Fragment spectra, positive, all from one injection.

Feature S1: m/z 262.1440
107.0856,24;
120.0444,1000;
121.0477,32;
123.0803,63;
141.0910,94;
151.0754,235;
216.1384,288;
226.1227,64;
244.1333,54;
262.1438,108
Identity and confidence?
Composition C15H20NO3+; not identified further. Confidence 1.00. It comes off at 4.2 min.
Peaks:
120.0444 C7H6NO+
123.0803 C8H11O+
141.0910 C8H13O2+
151.0754 C9H11O2+
216.1384 C14H18NO+
226.1227 C15H16NO+
244.1333 C15H18NO2+
262.1438 C15H20NO3+ precursor

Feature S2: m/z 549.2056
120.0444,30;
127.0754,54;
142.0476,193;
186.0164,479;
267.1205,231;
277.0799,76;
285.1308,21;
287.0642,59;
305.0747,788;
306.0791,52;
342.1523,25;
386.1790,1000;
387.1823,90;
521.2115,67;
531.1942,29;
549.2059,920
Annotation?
Ion C24H34N2NaO11+, likely [M+Na]+ of C24H34N2O11; structure open. Confidence 0.98. It comes off at 4.3 min.
Peaks:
127.0754 C7H11O2+
142.0476 C4H9NNaO3+
186.0164 C8H5NNaO3+
267.1205 C12H20NaO5+
277.0799 C11H14N2NaO5+
287.0642 C12H12N2NaO5+
305.0747 C12H14N2NaO6+
386.1790 C16H29NNaO8+
521.2115 C23H34N2NaO10+
549.2059 C24H34N2NaO11+ precursor

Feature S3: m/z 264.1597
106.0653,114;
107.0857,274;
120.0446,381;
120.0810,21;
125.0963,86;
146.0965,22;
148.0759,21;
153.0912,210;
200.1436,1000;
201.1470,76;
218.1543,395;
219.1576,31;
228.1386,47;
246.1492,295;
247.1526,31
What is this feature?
Ion C15H22NO3+, likely [M+H]+ of C15H21NO3; structure open. Confidence 0.99. It comes off at 4.5 min.
Peaks:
106.0653 C7H8N+
107.0857 C8H11+
120.0446 C7H6NO+
125.0963 C8H13O+
153.0912 C9H13O2+
200.1436 C14H18N+
218.1543 C14H20NO+
228.1386 C15H18NO+
246.1492 C15H20NO2+

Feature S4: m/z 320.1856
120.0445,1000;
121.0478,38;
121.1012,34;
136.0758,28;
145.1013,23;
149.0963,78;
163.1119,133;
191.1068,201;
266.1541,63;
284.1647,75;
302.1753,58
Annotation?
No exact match. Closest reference: 9-(4-Aminophenyl)-3,7-dihydroxy-2,4,6-trimethyl-9-oxo-nonanoic acid, CC(CC(C)C(O)C(C)C(=O)O)C(O)CC(=O)c1ccc(N)cc1 ([M+H]+ 338.1962), shifted by -18.0106 (-H2O). That gives C18H26NO4+. The link is tentative. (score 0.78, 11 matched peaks). It comes off at 4.5 min.
Peaks:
120.0445 C7H6NO+
121.1012 C9H13+
136.0758 C8H10NO+
145.1013 C11H13+
149.0963 C10H13O+
163.1119 C11H15O+
191.1068 C12H15O2+
266.1541 C18H20NO+
284.1647 C18H22NO2+
302.1753 C18H24NO3+

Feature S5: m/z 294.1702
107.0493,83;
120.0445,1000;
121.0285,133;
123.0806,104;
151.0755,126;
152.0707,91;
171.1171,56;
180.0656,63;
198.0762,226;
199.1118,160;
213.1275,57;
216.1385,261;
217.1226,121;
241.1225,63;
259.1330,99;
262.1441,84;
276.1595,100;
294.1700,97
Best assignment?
Composition C16H24NO4+; not identified further. Confidence 0.99. It comes off at 4.3 min.
Peaks:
107.0493 C7H7O+
120.0445 C7H6NO+
121.0285 C7H5O2+
123.0806 C8H11O+
151.0755 C9H11O2+
152.0707 C8H10NO2+
171.1171 C13H15+
180.0656 C9H10NO3+
198.0762 C9H12NO4+
199.1118 C14H15O+
213.1275 C15H17O+
216.1385 C14H18NO+
217.1226 C14H17O2+
241.1225 C16H17O2+
259.1330 C16H19O3+
262.1441 C15H20NO3+
276.1595 C16H22NO3+
294.1700 C16H24NO4+ precursor

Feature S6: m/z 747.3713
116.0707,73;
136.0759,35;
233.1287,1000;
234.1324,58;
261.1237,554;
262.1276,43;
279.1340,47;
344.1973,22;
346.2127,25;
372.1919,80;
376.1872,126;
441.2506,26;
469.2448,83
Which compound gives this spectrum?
Ion C39H51N6O9+, likely [M+H]+ of C39H50N6O9; structure open. Likely class: Polypeptides. Confidence 0.96. It comes off at 4.3 min.
Peaks:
116.0707 C5H10NO2+
233.1287 C13H17N2O2+
261.1237 C14H17N2O3+
279.1340 C14H19N2O4+
372.1919 C20H26N3O4+
376.1872 C19H26N3O5+

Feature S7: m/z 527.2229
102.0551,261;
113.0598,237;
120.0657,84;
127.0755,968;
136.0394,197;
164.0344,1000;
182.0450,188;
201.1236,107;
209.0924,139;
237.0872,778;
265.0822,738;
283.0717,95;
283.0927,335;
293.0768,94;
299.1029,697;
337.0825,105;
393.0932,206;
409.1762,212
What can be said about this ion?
Ion C24H35N2O11+, likely [M+H]+ of C24H34N2O11; structure open. Confidence 0.95. It comes off at 4.4 min.
Peaks:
102.0551 C4H8NO2+
113.0598 C6H9O2+
120.0657 C4H10NO3+
127.0755 C7H11O2+
136.0394 C7H6NO2+
164.0344 C8H6NO3+
182.0450 C8H8NO4+
209.0924 C10H13N2O3+
237.0872 C11H13N2O4+
265.0822 C12H13N2O5+
283.0717 C15H11N2O4+
283.0927 C12H15N2O6+
293.0768 C13H13N2O6+
409.1762 C23H25N2O5+

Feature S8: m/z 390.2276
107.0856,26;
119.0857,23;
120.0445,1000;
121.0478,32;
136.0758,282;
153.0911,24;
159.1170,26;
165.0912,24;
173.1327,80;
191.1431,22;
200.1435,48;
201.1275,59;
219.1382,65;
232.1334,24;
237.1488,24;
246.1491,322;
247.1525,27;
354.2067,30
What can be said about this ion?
Composition C22H32NO5+; not identified further. Confidence 0.99. It comes off at 4.6 min.
Peaks:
120.0445 C7H6NO+
136.0758 C8H10NO+
173.1327 C13H17+
200.1435 C14H18N+
219.1382 C14H19O2+
246.1491 C15H20NO2+

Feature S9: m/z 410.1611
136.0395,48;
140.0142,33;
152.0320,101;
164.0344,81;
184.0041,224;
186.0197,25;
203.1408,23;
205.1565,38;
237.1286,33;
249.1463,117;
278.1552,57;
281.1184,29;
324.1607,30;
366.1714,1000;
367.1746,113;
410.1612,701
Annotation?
Composition C18H29NNaO6S+; not identified further. This ion alone may not settle the call. Confidence 0.98. It comes off at 4.4 min.
Peaks:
136.0395 C7H6NO2+
152.0320 C5H7NNaO3+
164.0344 C8H6NO3+
184.0041 C5H7NNaO3S+
249.1463 C13H22NaO3+
278.1552 C14H25NNaOS+
366.1714 C17H29NNaO4S+
410.1612 C18H29NNaO6S+ precursor

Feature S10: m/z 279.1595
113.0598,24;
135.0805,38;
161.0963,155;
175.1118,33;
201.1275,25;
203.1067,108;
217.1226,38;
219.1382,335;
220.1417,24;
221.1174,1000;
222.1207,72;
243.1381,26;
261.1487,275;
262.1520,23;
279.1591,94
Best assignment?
Composition C16H23O4+; not identified further. Confidence 0.99. It comes off at 4.1 min.
Peaks:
161.0963 C11H13O+
203.1067 C13H15O2+
219.1382 C14H19O2+
221.1174 C13H17O3+
261.1487 C16H21O3+
279.1591 C16H23O4+ precursor

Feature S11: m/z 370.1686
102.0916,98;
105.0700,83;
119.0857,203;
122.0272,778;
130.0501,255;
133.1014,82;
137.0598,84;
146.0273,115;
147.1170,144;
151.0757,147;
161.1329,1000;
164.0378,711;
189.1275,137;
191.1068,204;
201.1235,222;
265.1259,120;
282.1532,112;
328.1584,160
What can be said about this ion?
Ion C18H28NO5S+, likely [M+H]+ of C18H27NO5S; structure open. Confidence 0.97. It comes off at 4.0 min.
Peaks:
102.0916 C5H12NO+
105.0700 C8H9+
119.0857 C9H11+
122.0272 C3H8NO2S+
130.0501 C5H8NO3+
133.1014 C10H13+
137.0598 C8H9O2+
146.0273 C5H8NO2S+
147.1170 C11H15+
151.0757 C9H11O2+
161.1329 C12H17+
164.0378 C5H10NO3S+
189.1275 C13H17O+
191.1068 C12H15O2+
265.1259 C15H21O2S+
282.1532 C15H24NO2S+
328.1584 C16H26NO4S+

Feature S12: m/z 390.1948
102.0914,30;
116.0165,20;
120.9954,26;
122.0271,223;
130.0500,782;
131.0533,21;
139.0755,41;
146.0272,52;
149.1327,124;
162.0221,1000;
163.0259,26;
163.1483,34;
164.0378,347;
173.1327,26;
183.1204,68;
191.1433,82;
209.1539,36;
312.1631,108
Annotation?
Ion C18H32NO6S+, likely [M+H]+ of C18H31NO6S; structure open. Confidence 0.95. It comes off at 4.2 min.
Peaks:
122.0271 C3H8NO2S+
130.0500 C5H8NO3+
139.0755 C8H11O2+
146.0272 C5H8NO2S+
149.1327 C11H17+
162.0221 C5H8NO3S+
164.0378 C5H10NO3S+
183.1204 C11H19S+
191.1433 C13H19O+
312.1631 C16H26NO3S+

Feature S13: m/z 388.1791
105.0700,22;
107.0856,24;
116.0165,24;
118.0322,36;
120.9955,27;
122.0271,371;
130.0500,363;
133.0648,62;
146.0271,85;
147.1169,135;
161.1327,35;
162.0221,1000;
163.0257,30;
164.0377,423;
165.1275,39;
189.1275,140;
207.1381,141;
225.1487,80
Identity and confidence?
Composition C18H30NO6S+; not identified further. Likely class: Carboxylic acids and derivatives. Confidence 1.00. It comes off at 4.4 min.
Peaks:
122.0271 C3H8NO2S+
130.0500 C5H8NO3+
133.0648 C9H9O+
146.0271 C5H8NO2S+
147.1169 C11H15+
162.0221 C5H8NO3S+
164.0377 C5H10NO3S+
189.1275 C13H17O+
207.1381 C13H19O2+
225.1487 C13H21O3+

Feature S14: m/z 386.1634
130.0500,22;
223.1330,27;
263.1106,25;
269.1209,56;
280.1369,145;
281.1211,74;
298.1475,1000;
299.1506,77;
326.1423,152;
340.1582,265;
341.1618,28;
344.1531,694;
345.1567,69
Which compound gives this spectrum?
Ion C18H28NO6S+, likely [M+H]+ of C18H27NO6S; structure open. Likely class: Carboxylic acids and derivatives. Confidence 0.96. It comes off at 4.6 min.
Peaks:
269.1209 C14H21O3S+
280.1369 C15H22NO2S+
281.1211 C15H21O3S+
298.1475 C15H24NO3S+
326.1423 C16H24NO4S+
340.1582 C17H26NO4S+
344.1531 C16H26NO5S+

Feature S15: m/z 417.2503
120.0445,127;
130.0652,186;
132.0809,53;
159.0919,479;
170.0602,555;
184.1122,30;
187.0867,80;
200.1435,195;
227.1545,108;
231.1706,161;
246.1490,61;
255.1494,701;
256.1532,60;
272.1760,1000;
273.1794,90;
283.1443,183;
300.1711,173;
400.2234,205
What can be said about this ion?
Ion C22H33N4O4+, likely [M+H]+ of C22H32N4O4; structure open. Confidence 1.00. It comes off at 4.3 min.
Peaks:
120.0445 C7H6NO+
130.0652 C9H8N+
132.0809 C9H10N+
159.0919 C10H11N2+
170.0602 C11H8NO+
187.0867 C11H11N2O+
200.1435 C14H18N+
227.1545 C15H19N2+
231.1706 C11H23N2O3+
246.1490 C15H20NO2+
255.1494 C16H19N2O+
272.1760 C16H22N3O+
283.1443 C17H19N2O2+
300.1711 C17H22N3O2+
400.2234 C22H30N3O4+

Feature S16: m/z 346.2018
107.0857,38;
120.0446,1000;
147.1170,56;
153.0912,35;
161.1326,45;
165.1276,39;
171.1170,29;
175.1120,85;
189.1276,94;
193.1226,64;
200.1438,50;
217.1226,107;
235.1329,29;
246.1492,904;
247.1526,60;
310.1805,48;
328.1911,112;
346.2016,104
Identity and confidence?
Composition C20H28NO4+; not identified further. Confidence 0.97. It comes off at 4.1 min.
Peaks:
120.0446 C7H6NO+
147.1170 C11H15+
161.1326 C12H17+
175.1120 C12H15O+
189.1276 C13H17O+
193.1226 C12H17O2+
200.1438 C14H18N+
217.1226 C14H17O2+
246.1492 C15H20NO2+
310.1805 C20H24NO2+
328.1911 C20H26NO3+
346.2016 C20H28NO4+ precursor

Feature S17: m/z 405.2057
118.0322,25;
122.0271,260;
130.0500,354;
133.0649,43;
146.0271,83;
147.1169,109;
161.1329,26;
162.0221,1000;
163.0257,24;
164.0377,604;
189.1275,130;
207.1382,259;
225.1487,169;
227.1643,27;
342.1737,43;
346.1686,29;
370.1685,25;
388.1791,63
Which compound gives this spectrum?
Ion C18H33N2O6S+, likely [M+NH4]+ of C18H29NO6S; structure open. Confidence 0.98. It comes off at 4.4 min.
Peaks:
122.0271 C3H8NO2S+
130.0500 C5H8NO3+
133.0649 C9H9O+
146.0271 C5H8NO2S+
147.1169 C11H15+
162.0221 C5H8NO3S+
164.0377 C5H10NO3S+
189.1275 C13H17O+
207.1382 C13H19O2+
225.1487 C13H21O3+
342.1737 C17H28NO4S+
388.1791 C18H30NO6S+

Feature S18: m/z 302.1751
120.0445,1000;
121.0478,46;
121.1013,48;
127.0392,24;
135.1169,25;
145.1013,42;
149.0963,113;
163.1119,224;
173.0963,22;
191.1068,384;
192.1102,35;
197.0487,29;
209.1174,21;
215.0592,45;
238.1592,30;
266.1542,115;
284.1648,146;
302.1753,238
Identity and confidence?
Ion C18H24NO3+, likely [M+H]+ of C18H23NO3; structure open. Confidence 0.82. It comes off at 4.5 min.
Peaks:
120.0445 C7H6NO+
121.1013 C9H13+
145.1013 C11H13+
149.0963 C10H13O+
163.1119 C11H15O+
191.1068 C12H15O2+
266.1542 C18H20NO+
284.1648 C18H22NO2+
302.1753 C18H24NO3+ precursor

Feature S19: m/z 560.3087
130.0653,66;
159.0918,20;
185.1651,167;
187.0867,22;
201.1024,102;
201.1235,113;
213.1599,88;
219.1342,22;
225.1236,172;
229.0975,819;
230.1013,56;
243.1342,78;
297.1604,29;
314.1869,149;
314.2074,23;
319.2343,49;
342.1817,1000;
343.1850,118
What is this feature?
Ion C28H42N5O7+, likely [M+H]+ of C28H41N5O7; structure open. Confidence 0.99. It comes off at 4.5 min.
Peaks:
130.0653 C9H8N+
185.1651 C10H21N2O+
201.1024 C12H13N2O+
213.1599 C11H21N2O2+
225.1236 C11H17N2O3+
229.0975 C13H13N2O2+
243.1342 C11H19N2O4+
314.1869 C18H24N3O2+
319.2343 C14H31N4O4+
342.1817 C19H24N3O3+

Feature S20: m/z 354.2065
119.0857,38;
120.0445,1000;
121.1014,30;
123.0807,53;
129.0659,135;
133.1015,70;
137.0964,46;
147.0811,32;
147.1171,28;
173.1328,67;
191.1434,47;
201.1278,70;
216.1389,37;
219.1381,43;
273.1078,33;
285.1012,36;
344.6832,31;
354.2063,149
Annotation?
Composition C22H28NO3+; not identified further. Confidence 0.98. It comes off at 4.6 min.
Peaks:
120.0445 C7H6NO+
123.0807 C8H11O+
133.1015 C10H13+
137.0964 C9H13O+
173.1328 C13H17+
191.1434 C13H19O+
219.1381 C14H19O2+
354.2063 C22H28NO3+ precursor

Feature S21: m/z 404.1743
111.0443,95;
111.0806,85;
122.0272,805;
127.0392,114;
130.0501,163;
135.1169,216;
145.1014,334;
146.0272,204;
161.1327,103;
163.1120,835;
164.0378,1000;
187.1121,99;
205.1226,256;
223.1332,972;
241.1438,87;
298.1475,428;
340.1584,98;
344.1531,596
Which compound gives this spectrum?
Ion C18H30NO7S+, likely [M+H]+ of C18H29NO7S; structure open. Confidence 0.96. It comes off at 4.0 min.
Peaks:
111.0443 C6H7O2+
111.0806 C7H11O+
122.0272 C3H8NO2S+
127.0392 C6H7O3+
130.0501 C5H8NO3+
135.1169 C10H15+
145.1014 C11H13+
146.0272 C5H8NO2S+
161.1327 C12H17+
163.1120 C11H15O+
164.0378 C5H10NO3S+
187.1121 C13H15O+
205.1226 C13H17O2+
223.1332 C13H19O3+
241.1438 C13H21O4+
298.1475 C15H24NO3S+
340.1584 C17H26NO4S+
344.1531 C16H26NO5S+

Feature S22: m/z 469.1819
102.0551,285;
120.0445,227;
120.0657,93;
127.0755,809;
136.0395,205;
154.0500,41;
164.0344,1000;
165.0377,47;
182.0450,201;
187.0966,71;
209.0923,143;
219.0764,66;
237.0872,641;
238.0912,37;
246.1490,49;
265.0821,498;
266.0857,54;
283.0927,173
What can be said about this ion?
Composition C21H29N2O10+; not identified further. Confidence 0.91. It comes off at 4.5 min.
Peaks:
102.0551 C4H8NO2+
120.0445 C7H6NO+
120.0657 C4H10NO3+
127.0755 C7H11O2+
136.0395 C7H6NO2+
154.0500 C7H8NO3+
164.0344 C8H6NO3+
182.0450 C8H8NO4+
187.0966 C9H15O4+
209.0923 C10H13N2O3+
219.0764 C11H11N2O3+
237.0872 C11H13N2O4+
246.1490 C15H20NO2+
265.0821 C12H13N2O5+
283.0927 C12H15N2O6+

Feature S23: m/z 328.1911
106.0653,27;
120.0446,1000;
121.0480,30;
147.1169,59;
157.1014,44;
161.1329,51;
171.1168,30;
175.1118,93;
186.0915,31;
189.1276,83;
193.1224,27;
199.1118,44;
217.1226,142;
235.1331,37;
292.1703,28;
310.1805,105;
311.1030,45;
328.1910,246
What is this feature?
Composition C20H26NO3+; not identified further. Confidence 0.99. It comes off at 4.1 min.
Peaks:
120.0446 C7H6NO+
147.1169 C11H15+
157.1014 C12H13+
161.1329 C12H17+
175.1118 C12H15O+
189.1276 C13H17O+
199.1118 C14H15O+
217.1226 C14H17O2+
310.1805 C20H24NO2+
328.1910 C20H26NO3+ precursor

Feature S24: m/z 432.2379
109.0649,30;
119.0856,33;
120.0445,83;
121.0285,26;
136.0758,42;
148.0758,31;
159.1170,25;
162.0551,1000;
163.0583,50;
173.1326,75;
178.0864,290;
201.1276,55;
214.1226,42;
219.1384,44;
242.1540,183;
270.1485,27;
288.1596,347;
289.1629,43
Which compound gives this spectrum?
Ion C24H34NO6+, likely [M+H]+ of C24H33NO6; structure open. Likely class: Fatty Acyls. Confidence 0.97. It comes off at 4.6 min.
Peaks:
120.0445 C7H6NO+
136.0758 C8H10NO+
162.0551 C9H8NO2+
173.1326 C13H17+
178.0864 C10H12NO2+
214.1226 C14H16NO+
219.1384 C14H19O2+
242.1540 C16H20NO+
288.1596 C17H22NO3+
Possible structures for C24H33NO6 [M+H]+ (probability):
0.15 CC(=O)Nc1ccc(C(=O)CC(O)C(C)CC(C)C(O)C(C)C=CC=CC(=O)O)cc1 (in silico)
0.85 something else

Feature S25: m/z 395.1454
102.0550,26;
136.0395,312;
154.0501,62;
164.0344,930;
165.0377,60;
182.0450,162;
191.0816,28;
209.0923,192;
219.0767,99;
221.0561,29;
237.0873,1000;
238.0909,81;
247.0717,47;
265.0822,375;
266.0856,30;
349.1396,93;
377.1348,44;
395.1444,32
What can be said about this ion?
Ion C18H23N2O8+, likely [M+H]+ of C18H22N2O8; structure open. Confidence 0.99. It comes off at 4.3 min.
Peaks:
136.0395 C7H6NO2+
154.0501 C7H8NO3+
164.0344 C8H6NO3+
182.0450 C8H8NO4+
209.0923 C10H13N2O3+
219.0767 C11H11N2O3+
237.0873 C11H13N2O4+
247.0717 C12H11N2O4+
265.0822 C12H13N2O5+
349.1396 C17H21N2O6+
377.1348 C18H21N2O7+
395.1444 C18H23N2O8+ precursor
Possible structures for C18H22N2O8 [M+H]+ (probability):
0.48 CC1OC(=O)C(C)C(O)C(C)OC(=O)C1NC(=O)c1cccc(NC=O)c1O
0.04 CCC1C(=O)OC(C)C(NC(=O)c2cccc(NC=O)c2O)C(=O)OCC1O (in silico)
0.48 something else

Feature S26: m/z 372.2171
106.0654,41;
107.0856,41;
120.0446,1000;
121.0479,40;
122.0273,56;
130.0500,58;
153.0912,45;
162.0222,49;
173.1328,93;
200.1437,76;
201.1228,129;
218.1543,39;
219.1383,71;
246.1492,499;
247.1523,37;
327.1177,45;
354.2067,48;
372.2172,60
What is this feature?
Ion formula probably C22H30NO4+. Confidence 0.86. It comes off at 4.6 min.
Peaks:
106.0654 C7H8N+
107.0856 C8H11+
120.0446 C7H6NO+
130.0500 C5H8NO3+
153.0912 C9H13O2+
173.1328 C13H17+
200.1437 C14H18N+
219.1383 C14H19O2+
246.1492 C15H20NO2+
354.2067 C22H28NO3+
372.2172 C22H30NO4+ precursor

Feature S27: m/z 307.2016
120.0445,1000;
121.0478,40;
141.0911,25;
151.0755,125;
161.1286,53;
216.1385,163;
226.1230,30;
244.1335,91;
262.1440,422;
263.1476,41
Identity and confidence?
Ion C17H27N2O3+; neutral C17H26N2O3, RDBE 6; structure open. It comes off at 4.3 min.
Peaks:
120.0445 C7H6NO+
151.0755 C9H11O2+
161.1286 C7H17N2O2+
216.1385 C14H18NO+
244.1335 C15H18NO2+
262.1440 C15H20NO3+

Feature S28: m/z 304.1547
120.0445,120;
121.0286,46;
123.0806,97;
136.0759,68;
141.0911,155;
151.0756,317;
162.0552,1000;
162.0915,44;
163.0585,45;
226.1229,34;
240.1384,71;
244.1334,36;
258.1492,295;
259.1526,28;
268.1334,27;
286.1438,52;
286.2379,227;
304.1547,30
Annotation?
Composition C17H22NO4+; not identified further. Confidence 1.00. It comes off at 4.4 min.
Peaks:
120.0445 C7H6NO+
121.0286 C7H5O2+
123.0806 C8H11O+
136.0759 C8H10NO+
141.0911 C8H13O2+
151.0756 C9H11O2+
162.0552 C9H8NO2+
162.0915 C10H12NO+
240.1384 C16H18NO+
258.1492 C16H20NO2+
286.1438 C17H20NO3+
304.1547 C17H22NO4+ precursor

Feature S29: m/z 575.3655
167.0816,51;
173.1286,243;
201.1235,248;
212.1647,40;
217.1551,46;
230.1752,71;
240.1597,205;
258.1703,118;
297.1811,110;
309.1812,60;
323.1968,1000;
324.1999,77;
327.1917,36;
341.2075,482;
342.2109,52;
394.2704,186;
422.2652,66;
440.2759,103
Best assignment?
Ion C27H51N4O9+, likely [M+H]+ of C27H50N4O9; structure open. Confidence 0.93. It comes off at 4.6 min.
Peaks:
167.0816 C8H11N2O2+
173.1286 C8H17N2O2+
212.1647 C12H22NO2+
217.1551 C10H21N2O3+
230.1752 C12H24NO3+
240.1597 C13H22NO3+
258.1703 C13H24NO4+
297.1811 C15H25N2O4+
309.1812 C16H25N2O4+
323.1968 C17H27N2O4+
341.2075 C17H29N2O5+
394.2704 C21H36N3O4+
440.2759 C22H38N3O6+

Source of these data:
Organism or sample type: Streptomyces sp.
Instrument: Q Exactive
Preparation in this study: Strains grown 14 days at 28 C on solid ISP-2 in 96-deep-well plates, extracted with methanol by sonication, dried, redissolved in 50% methanol. Kinetex C18 UHPLC, Q Exactive, positive mode DDA.
Extract: methanol
Method: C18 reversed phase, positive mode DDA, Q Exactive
Material: culture extract
Time: 14 days
Medium: ISP-2 agar
Title: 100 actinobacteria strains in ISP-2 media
